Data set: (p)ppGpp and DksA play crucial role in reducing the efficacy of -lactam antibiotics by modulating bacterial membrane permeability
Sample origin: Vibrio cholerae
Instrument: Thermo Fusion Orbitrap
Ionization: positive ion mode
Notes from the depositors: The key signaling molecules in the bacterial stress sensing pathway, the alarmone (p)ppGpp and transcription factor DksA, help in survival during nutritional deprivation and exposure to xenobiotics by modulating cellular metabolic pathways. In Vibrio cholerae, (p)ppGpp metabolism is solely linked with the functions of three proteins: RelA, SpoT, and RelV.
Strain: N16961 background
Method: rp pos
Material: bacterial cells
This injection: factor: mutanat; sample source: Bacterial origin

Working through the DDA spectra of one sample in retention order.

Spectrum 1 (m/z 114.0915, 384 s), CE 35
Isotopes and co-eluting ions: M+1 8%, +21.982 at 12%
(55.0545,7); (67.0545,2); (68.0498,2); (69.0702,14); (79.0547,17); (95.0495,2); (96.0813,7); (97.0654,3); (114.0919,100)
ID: The ion is C6H12NO+. Confidence 1.00.
Fragment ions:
- 55.0545: C4H7+ loss of C2H5NO
- 67.0545: C5H7+ loss of CH5NO
- 68.0498: C4H6N+ loss of C2H6O
- 69.0702: C5H9+ loss of CH3NO
- 79.0547: C6H7+ loss of H2O + NH3
- 96.0813: C6H10N+ loss of H2O
- 97.0654: C6H9O+ loss of NH3
- 114.0919: precursor

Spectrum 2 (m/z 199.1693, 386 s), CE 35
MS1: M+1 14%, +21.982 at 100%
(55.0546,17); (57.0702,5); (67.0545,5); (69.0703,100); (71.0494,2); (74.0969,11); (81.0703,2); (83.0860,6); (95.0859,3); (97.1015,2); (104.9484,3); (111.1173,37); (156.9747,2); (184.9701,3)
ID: The ion is C12H23O2+. Confidence 1.00.
Fragment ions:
- 55.0546: C4H7+ loss of C8H16O2
- 57.0702: C4H9+ loss of C8H14O2
- 67.0545: C5H7+ loss of C7H16O2
- 69.0703: C5H9+ loss of C7H14O2
- 83.0860: C6H11+ loss of C6H12O2
- 111.1173: C8H15+ loss of C4H8O2

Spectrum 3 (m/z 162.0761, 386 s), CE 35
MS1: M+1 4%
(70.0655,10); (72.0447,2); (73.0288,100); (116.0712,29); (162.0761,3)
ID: The ion is C6H12NO4+. Confidence 0.99.
Fragment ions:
- 70.0655: C4H8N+ loss of C2H4O4
- 73.0288: C3H5O2+ loss of C3H7NO2
- 116.0712: C5H10NO2+ loss of CH2O2
- 162.0761: precursor

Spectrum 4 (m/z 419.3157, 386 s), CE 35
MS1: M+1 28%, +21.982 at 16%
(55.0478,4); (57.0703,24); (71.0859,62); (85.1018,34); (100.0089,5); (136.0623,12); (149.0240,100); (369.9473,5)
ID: Level 4: C26H42O4 | [M+H]+.
Fragment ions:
- 57.0703: C4H9+
- 71.0859: C5H11+
- 85.1018: C6H13+
- 149.0240: C8H5O3+

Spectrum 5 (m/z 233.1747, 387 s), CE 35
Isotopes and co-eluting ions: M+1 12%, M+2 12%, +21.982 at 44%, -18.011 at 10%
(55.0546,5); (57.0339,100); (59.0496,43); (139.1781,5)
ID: The ion is C12H25O4+. Confidence 0.95.
Fragment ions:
- 55.0546: C4H7+ loss of C8H18O4
- 57.0339: C3H5O+ loss of C9H20O3
- 59.0496: C3H7O+ loss of C9H18O3

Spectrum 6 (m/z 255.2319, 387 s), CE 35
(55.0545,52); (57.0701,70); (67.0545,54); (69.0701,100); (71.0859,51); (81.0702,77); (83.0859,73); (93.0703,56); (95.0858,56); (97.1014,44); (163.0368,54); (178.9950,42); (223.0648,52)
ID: The ion is C16H31O2+. Confidence 1.00.
Fragment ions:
- 55.0545: C4H7+
- 57.0701: C4H9+ loss of C12H22O2
- 67.0545: C5H7+ loss of C11H24O2
- 69.0701: C5H9+ loss of C11H22O2
- 71.0859: C5H11+ loss of C11H20O2
- 81.0702: C6H9+ loss of C10H22O2
- 83.0859: C6H11+ loss of C10H20O2
- 93.0703: C7H9+ loss of C9H22O2
- 95.0858: C7H11+ loss of C9H20O2
- 97.1014: C7H13+ loss of C9H18O2

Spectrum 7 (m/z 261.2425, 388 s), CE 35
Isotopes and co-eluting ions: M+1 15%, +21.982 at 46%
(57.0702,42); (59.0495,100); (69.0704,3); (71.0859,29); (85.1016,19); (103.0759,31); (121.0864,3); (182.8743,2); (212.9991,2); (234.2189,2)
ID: Likely formula C15H32O3 ([M+H]+, ion C15H33O3+). Likely class: Organooxygen compounds. Confidence 0.97.
Fragment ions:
- 57.0702: C4H9+
- 59.0495: C3H7O+
- 71.0859: C5H11+ loss of C10H22O3
- 85.1016: C6H13+ loss of C9H20O3
- 103.0759: C5H11O2+ loss of C10H22O
Candidates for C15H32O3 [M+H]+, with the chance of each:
- 0.45 1-[2-(2-methoxyethoxy)ethoxy]decane, CCCCCCCCCCOCCOCCOC
- 0.55 not listed

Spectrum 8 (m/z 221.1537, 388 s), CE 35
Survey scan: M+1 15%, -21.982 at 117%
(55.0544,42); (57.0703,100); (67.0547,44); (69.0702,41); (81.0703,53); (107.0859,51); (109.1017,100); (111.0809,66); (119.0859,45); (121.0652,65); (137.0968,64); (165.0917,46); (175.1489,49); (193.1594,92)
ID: The ion is C14H21O2+. Confidence 1.00.
Fragment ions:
- 55.0544: C4H7+ loss of C10H14O2
- 57.0703: C4H9+ loss of C10H12O2
- 67.0547: C5H7+ loss of C9H14O2
- 69.0702: C5H9+ loss of C9H12O2
- 81.0703: C6H9+ loss of C8H12O2
- 107.0859: C8H11+ loss of C6H10O2
- 109.1017: C8H13+ loss of C6H8O2
- 111.0809: C7H11O+ loss of C7H10O
- 119.0859: C9H11+ loss of C5H10O2
- 121.0652: C8H9O+ loss of C6H12O
- 137.0968: C9H13O+ loss of C5H8O
- 165.0917: C10H13O2+ loss of C4H8
- 175.1489: C13H19+ loss of CH2O2
- 193.1594: C13H21O+ loss of CO

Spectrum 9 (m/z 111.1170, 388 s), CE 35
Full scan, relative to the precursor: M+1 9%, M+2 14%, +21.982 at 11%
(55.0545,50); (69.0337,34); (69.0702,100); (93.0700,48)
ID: The ion is C8H15+. Confidence 1.00.
Fragment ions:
- 55.0545: C4H7+ loss of C4H8
- 69.0702: C5H9+ loss of C3H6

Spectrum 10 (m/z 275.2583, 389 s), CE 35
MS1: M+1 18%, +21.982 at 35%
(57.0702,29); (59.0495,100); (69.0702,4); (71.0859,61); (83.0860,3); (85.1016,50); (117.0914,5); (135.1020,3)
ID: Likely formula C16H34O3 ([M+H]+, ion C16H35O3+). Confidence 0.99.
Fragment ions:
- 57.0702: C4H9+
- 59.0495: C3H7O+
- 71.0859: C5H11+
- 85.1016: C6H13+ loss of C10H22O3
- 117.0914: C6H13O2+ loss of C10H22O
Candidates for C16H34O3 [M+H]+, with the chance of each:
- 0.11 1-(1-decoxypropan-2-yloxy)propan-2-ol, CCCCCCCCCCOCC(C)OCC(C)O
- 0.08 CC(C)CCCC(C)CCOCC(C)OCC(C)O (in silico)
- 0.81 not listed

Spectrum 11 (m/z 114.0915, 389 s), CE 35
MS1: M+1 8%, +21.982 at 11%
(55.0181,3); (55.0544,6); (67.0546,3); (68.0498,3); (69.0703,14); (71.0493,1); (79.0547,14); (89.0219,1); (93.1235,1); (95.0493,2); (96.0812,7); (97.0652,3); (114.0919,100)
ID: The ion is C6H12NO+. Confidence 1.00.
Fragment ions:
- 55.0181: C3H3O+ loss of C3H9N
- 55.0544: C4H7+ loss of C2H5NO
- 67.0546: C5H7+ loss of CH5NO
- 68.0498: C4H6N+ loss of C2H6O
- 69.0703: C5H9+ loss of CH3NO
- 71.0493: C4H7O+ loss of C2H5N
- 79.0547: C6H7+ loss of H2O + NH3
- 96.0812: C6H10N+ loss of H2O
- 97.0652: C6H9O+ loss of NH3
- 114.0919: precursor

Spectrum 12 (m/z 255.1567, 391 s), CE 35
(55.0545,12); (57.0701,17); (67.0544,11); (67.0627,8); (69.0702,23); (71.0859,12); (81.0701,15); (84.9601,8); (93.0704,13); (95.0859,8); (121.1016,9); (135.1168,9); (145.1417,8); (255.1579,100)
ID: The ion is C12H24NaO4+. This ion alone may not settle the call. Confidence 0.95.
Fragment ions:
- 55.0545: C4H7+
- 57.0701: C4H9+ loss of C8H15NaO4
- 67.0544: C5H7+ loss of C7H17NaO4
- 69.0702: C5H9+ loss of C7H15NaO4
- 71.0859: C5H11+ loss of C7H13NaO4
- 81.0701: C6H9+ loss of C6H15NaO4
- 93.0704: C7H9+ loss of C5H15NaO4
- 95.0859: C7H11+ loss of C5H13NaO4
- 121.1016: C9H13+ loss of C3H11NaO4
- 135.1168: C10H15+ loss of C2H9NaO4
- 255.1579: precursor

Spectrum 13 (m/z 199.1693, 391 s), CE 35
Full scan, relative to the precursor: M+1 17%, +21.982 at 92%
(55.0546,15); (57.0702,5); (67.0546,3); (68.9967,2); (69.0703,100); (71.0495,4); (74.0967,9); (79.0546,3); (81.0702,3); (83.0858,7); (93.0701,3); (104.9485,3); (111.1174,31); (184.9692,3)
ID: The ion is C12H23O2+. Confidence 1.00.
Fragment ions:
- 55.0546: C4H7+ loss of C8H16O2
- 57.0702: C4H9+ loss of C8H14O2
- 69.0703: C5H9+ loss of C7H14O2
- 83.0858: C6H11+ loss of C6H12O2
- 111.1174: C8H15+ loss of C4H8O2

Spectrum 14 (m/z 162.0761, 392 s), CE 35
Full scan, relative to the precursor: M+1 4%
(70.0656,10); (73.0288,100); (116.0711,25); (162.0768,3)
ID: The ion is C6H12NO4+. Confidence 0.99.
Fragment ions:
- 70.0656: C4H8N+ loss of C2H4O4
- 73.0288: C3H5O2+ loss of C3H7NO2
- 116.0711: C5H10NO2+ loss of CH2O2
- 162.0768: precursor

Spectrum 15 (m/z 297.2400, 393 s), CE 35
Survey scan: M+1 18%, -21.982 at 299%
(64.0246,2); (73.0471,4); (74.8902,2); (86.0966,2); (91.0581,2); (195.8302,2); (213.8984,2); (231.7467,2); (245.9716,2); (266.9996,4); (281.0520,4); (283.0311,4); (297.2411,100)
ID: No confident match or formula.

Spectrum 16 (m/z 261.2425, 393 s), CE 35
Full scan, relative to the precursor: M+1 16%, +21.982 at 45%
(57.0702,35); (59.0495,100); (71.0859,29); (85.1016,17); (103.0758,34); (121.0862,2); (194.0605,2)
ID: Likely formula C15H32O3 ([M+H]+, ion C15H33O3+). Confidence 0.97.
Fragment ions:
- 57.0702: C4H9+
- 59.0495: C3H7O+
- 71.0859: C5H11+ loss of C10H22O3
- 85.1016: C6H13+ loss of C9H20O3
- 103.0758: C5H11O2+ loss of C10H22O
Candidates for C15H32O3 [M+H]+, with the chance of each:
- 0.45 1-[2-(2-methoxyethoxy)ethoxy]decane, CCCCCCCCCCOCCOCCOC
- 0.55 not listed

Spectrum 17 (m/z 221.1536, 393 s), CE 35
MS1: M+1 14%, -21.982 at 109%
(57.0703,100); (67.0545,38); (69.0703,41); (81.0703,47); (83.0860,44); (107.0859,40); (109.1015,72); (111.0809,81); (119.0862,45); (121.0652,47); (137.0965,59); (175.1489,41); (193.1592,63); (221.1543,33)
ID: The ion is C14H21O2+. Confidence 1.00.
Fragment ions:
- 57.0703: C4H9+ loss of C10H12O2
- 67.0545: C5H7+ loss of C9H14O2
- 69.0703: C5H9+ loss of C9H12O2
- 81.0703: C6H9+ loss of C8H12O2
- 83.0860: C6H11+ loss of C8H10O2
- 107.0859: C8H11+ loss of C6H10O2
- 109.1015: C8H13+ loss of C6H8O2
- 111.0809: C7H11O+ loss of C7H10O
- 119.0862: C9H11+ loss of C5H10O2
- 121.0652: C8H9O+ loss of C6H12O
- 137.0965: C9H13O+ loss of C5H8O
- 175.1489: C13H19+ loss of CH2O2
- 193.1592: C13H21O+ loss of CO
- 221.1543: precursor

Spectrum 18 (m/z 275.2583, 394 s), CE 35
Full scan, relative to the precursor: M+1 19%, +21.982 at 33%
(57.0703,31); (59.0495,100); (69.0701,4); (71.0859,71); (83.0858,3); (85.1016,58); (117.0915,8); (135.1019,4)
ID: Likely formula C16H34O3 ([M+H]+, ion C16H35O3+). Confidence 0.99.
Fragment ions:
- 57.0703: C4H9+
- 59.0495: C3H7O+
- 71.0859: C5H11+
- 85.1016: C6H13+ loss of C10H22O3
- 117.0915: C6H13O2+ loss of C10H22O
Candidates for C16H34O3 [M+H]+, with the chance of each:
- 0.11 1-(1-decoxypropan-2-yloxy)propan-2-ol, CCCCCCCCCCOCC(C)OCC(C)O
- 0.08 CC(C)CCCC(C)CCOCC(C)OCC(C)O (in silico)
- 0.81 not listed

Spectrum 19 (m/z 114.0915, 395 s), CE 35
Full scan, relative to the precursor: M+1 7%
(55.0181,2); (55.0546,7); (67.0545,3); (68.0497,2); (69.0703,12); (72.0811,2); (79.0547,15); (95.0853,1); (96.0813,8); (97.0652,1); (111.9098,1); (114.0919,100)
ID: The ion is C6H12NO+. Confidence 1.00.
Fragment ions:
- 55.0181: C3H3O+ loss of C3H9N
- 55.0546: C4H7+ loss of C2H5NO
- 67.0545: C5H7+ loss of CH5NO
- 68.0497: C4H6N+ loss of C2H6O
- 69.0703: C5H9+ loss of CH3NO
- 72.0811: C4H10N+ loss of C2H2O
- 79.0547: C6H7+ loss of H2O + NH3
- 96.0813: C6H10N+ loss of H2O
- 97.0652: C6H9O+ loss of NH3
- 114.0919: precursor

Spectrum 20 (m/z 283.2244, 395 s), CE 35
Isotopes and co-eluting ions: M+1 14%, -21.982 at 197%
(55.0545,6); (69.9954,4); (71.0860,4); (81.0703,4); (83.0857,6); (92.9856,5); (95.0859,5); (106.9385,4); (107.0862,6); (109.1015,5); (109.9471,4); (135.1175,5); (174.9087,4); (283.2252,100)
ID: Likely formula C15H32O3 ([M+Na]+, ion C15H32NaO3+). This ion alone may not settle the call. Confidence 0.90.
Fragment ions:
- 55.0545: C4H7+
- 71.0860: C5H11+
- 81.0703: C6H9+
- 83.0857: C6H11+
- 95.0859: C7H11+ loss of C8H21NaO3
- 107.0862: C8H11+ loss of C7H21NaO3
- 109.1015: C8H13+ loss of C7H19NaO3
- 135.1175: C10H15+ loss of C5H17NaO3
- 283.2252: precursor

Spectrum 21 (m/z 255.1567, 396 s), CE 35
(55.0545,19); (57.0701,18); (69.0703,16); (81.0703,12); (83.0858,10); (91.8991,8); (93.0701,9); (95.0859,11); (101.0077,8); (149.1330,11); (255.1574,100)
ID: The ion is C12H24NaO4+. This ion alone may not settle the call. Confidence 0.96.
Fragment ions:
- 55.0545: C4H7+
- 57.0701: C4H9+ loss of C8H15NaO4
- 69.0703: C5H9+ loss of C7H15NaO4
- 81.0703: C6H9+ loss of C6H15NaO4
- 83.0858: C6H11+ loss of C6H13NaO4
- 93.0701: C7H9+ loss of C5H15NaO4
- 95.0859: C7H11+ loss of C5H13NaO4
- 149.1330: C11H17+ loss of CH7NaO4
- 255.1574: precursor

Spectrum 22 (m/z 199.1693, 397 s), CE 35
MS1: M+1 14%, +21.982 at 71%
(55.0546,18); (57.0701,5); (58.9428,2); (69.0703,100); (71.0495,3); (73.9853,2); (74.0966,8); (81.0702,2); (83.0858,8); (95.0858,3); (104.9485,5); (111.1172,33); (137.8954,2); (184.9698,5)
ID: The ion is C12H23O2+. Confidence 1.00.
Fragment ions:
- 55.0546: C4H7+ loss of C8H16O2
- 57.0701: C4H9+ loss of C8H14O2
- 69.0703: C5H9+ loss of C7H14O2
- 83.0858: C6H11+ loss of C6H12O2
- 111.1172: C8H15+ loss of C4H8O2

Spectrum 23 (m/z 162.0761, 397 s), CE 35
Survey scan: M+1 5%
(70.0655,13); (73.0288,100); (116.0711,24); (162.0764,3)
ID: The ion is C6H12NO4+. Confidence 0.99.
Fragment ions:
- 70.0655: C4H8N+ loss of C2H4O4
- 73.0288: C3H5O2+ loss of C3H7NO2
- 116.0711: C5H10NO2+ loss of CH2O2
- 162.0764: precursor

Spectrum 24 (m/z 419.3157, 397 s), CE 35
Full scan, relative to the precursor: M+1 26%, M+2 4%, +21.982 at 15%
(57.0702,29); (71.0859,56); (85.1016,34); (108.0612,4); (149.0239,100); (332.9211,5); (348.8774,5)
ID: Formula only (level 4): C26H42O4, [M+H]+.
Fragment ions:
- 57.0702: C4H9+
- 71.0859: C5H11+
- 85.1016: C6H13+
- 149.0239: C8H5O3+

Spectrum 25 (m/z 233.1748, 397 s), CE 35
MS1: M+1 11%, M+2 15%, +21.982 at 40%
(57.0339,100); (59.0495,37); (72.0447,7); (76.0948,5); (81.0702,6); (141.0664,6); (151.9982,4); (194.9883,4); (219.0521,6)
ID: The ion is C12H25O4+. Confidence 0.98.
Fragment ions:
- 57.0339: C3H5O+ loss of C9H20O3
- 59.0495: C3H7O+ loss of C9H18O3
- 81.0702: C6H9+ loss of C6H16O4
Candidates, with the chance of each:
- 0.05 C=CCOCC(C)OCC(C)OCC(C)O as [M+H]+
- 0.05 Tetrapropylene glycol, CC(O)COC(C)COC(C)COC(C)CO as [M+H-H2O]+
- 0.90 not listed

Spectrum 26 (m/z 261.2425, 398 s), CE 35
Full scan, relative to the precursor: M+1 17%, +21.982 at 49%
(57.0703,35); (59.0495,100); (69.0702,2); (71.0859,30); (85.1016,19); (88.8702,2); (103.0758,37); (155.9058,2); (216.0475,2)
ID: Likely formula C15H32O3 ([M+H]+, ion C15H33O3+). Confidence 0.97.
Fragment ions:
- 57.0703: C4H9+
- 59.0495: C3H7O+
- 71.0859: C5H11+ loss of C10H22O3
- 85.1016: C6H13+ loss of C9H20O3
- 103.0758: C5H11O2+ loss of C10H22O
Candidates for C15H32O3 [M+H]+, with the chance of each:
- 0.45 1-[2-(2-methoxyethoxy)ethoxy]decane, CCCCCCCCCCOCCOCCOC
- 0.55 not listed

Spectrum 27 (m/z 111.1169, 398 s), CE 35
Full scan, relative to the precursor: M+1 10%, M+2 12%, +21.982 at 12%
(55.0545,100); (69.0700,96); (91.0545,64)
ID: The ion is C8H15+. Confidence 1.00.
Fragment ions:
- 55.0545: C4H7+ loss of C4H8
- 69.0700: C5H9+ loss of C3H6

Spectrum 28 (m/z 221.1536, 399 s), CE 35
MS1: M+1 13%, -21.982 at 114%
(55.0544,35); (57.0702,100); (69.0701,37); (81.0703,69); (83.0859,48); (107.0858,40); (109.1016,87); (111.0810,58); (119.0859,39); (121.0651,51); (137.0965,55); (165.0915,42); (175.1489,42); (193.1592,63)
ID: The ion is C14H21O2+. Confidence 0.99.
Fragment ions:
- 55.0544: C4H7+ loss of C10H14O2
- 57.0702: C4H9+ loss of C10H12O2
- 69.0701: C5H9+ loss of C9H12O2
- 81.0703: C6H9+ loss of C8H12O2
- 83.0859: C6H11+ loss of C8H10O2
- 107.0858: C8H11+ loss of C6H10O2
- 109.1016: C8H13+ loss of C6H8O2
- 111.0810: C7H11O+ loss of C7H10O
- 119.0859: C9H11+ loss of C5H10O2
- 121.0651: C8H9O+ loss of C6H12O
- 137.0965: C9H13O+ loss of C5H8O
- 165.0915: C10H13O2+ loss of C4H8
- 175.1489: C13H19+ loss of CH2O2
- 193.1592: C13H21O+ loss of CO

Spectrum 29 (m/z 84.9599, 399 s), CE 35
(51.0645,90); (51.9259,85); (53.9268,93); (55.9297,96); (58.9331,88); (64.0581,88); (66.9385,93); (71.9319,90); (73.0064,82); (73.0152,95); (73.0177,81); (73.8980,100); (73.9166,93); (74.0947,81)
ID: Unassigned.

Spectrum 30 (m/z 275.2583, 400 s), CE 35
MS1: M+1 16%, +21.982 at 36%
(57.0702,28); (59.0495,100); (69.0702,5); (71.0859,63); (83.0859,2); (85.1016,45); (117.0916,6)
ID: Likely formula C16H34O3 ([M+H]+, ion C16H35O3+). Confidence 0.99.
Fragment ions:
- 57.0702: C4H9+
- 59.0495: C3H7O+
- 69.0702: C5H9+
- 71.0859: C5H11+
- 85.1016: C6H13+ loss of C10H22O3
- 117.0916: C6H13O2+ loss of C10H22O
Candidates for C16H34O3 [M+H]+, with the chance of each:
- 0.11 1-(1-decoxypropan-2-yloxy)propan-2-ol, CCCCCCCCCCOCC(C)OCC(C)O
- 0.08 CC(C)CCCC(C)CCOCC(C)OCC(C)O (in silico)
- 0.81 not listed

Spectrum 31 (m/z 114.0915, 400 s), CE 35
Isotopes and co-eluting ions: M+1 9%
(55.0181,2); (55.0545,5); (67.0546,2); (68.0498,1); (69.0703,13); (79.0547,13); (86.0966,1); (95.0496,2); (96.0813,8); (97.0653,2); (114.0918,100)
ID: The ion is C6H12NO+. Confidence 1.00.
Fragment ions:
- 55.0181: C3H3O+ loss of C3H9N
- 55.0545: C4H7+ loss of C2H5NO
- 67.0546: C5H7+ loss of CH5NO
- 68.0498: C4H6N+ loss of C2H6O
- 69.0703: C5H9+ loss of CH3NO
- 79.0547: C6H7+ loss of H2O + NH3
- 86.0966: C5H12N+ loss of CO
- 96.0813: C6H10N+ loss of H2O
- 97.0653: C6H9O+ loss of NH3
- 114.0918: precursor

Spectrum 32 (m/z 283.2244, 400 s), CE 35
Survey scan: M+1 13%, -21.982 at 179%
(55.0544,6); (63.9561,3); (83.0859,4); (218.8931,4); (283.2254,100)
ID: Likely formula C15H32O3 ([M+Na]+, ion C15H32NaO3+). This ion alone may not settle the call. Confidence 0.90.
Fragment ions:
- 55.0544: C4H7+
- 83.0859: C6H11+
- 283.2254: precursor

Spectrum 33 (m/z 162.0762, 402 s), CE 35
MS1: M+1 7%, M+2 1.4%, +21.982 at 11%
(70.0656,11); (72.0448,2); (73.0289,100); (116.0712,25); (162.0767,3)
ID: The ion is C6H12NO4+. Confidence 0.99.
Fragment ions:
- 70.0656: C4H8N+ loss of C2H4O4
- 73.0289: C3H5O2+ loss of C3H7NO2
- 116.0712: C5H10NO2+ loss of CH2O2
- 162.0767: precursor
